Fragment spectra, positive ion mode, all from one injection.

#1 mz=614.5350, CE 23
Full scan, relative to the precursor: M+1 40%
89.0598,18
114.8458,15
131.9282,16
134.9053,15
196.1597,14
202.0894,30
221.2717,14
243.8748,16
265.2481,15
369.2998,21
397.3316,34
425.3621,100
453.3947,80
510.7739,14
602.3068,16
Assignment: Ion C36H72NO6+, likely [M+NH4]+ of C36H68O6; structure open. RT 16.5 min.
Peak assignments: 369.2998 C22H41O4+; 397.3316 C24H45O4+; 425.3621 C26H49O4+ loss of C10H23NO2; 453.3947 C28H53O4+ loss of C8H19NO2

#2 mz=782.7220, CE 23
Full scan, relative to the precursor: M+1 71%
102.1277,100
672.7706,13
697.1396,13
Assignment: The ion is C48H96NO6+. RT 16.6 min.

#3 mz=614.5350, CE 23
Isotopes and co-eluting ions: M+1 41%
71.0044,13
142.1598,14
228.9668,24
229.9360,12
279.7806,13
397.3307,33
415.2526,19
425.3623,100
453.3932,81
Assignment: Ion formula probably C36H72NO6+. RT 16.9 min.
Peak assignments: 397.3307 C24H45O4+; 425.3623 C26H49O4+ loss of C10H23NO2; 453.3932 C28H53O4+ loss of C8H19NO2

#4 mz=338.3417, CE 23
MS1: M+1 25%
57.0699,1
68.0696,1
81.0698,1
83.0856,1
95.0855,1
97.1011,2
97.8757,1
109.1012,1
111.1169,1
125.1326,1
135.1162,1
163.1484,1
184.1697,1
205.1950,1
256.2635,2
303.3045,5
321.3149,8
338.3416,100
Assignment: Level 3: C22H43NO | [M+H]+ | FA 22:1 amide or isomer. The chain is known only by its carbons and double bonds. RT 17.7 min.
Peak assignments: 57.0699 C4H9+; 81.0698 C6H9+; 83.0856 C6H11+; 95.0855 C7H11+; 97.1011 C7H13+; 109.1012 C8H13+; 111.1169 C8H15+; 135.1162 C10H15+; 256.2635 C16H34NO+ loss of C6H10; 303.3045 C22H39+ loss of H2O + NH3; 321.3149 C22H41O+ loss of NH3; 338.3416 C22H44NO+ (precursor)

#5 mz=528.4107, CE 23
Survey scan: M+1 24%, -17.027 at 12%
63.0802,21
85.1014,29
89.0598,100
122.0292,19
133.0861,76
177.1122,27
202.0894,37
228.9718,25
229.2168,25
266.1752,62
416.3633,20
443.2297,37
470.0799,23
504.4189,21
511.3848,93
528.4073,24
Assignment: The ion is C26H58NO9+. RT 17.7 min.
Peak assignments: 85.1014 C6H13+; 89.0598 C4H9O2+; 133.0861 C6H13O3+; 177.1122 C8H17O4+; 229.2168 C14H29O2+; 266.1752 C15H24NO3+; 511.3848 C26H55O9+ loss of NH3; 528.4073 C26H58NO9+ (precursor)

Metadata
Organism: Homo sapiens
Acquired on: Thermo Orbitrap Exploris 240
Material: cultured fibroblast cells
Treatment: mock infection
Time: 72 hours post infection
Strain: HFF-hTERT fibroblasts
Sample: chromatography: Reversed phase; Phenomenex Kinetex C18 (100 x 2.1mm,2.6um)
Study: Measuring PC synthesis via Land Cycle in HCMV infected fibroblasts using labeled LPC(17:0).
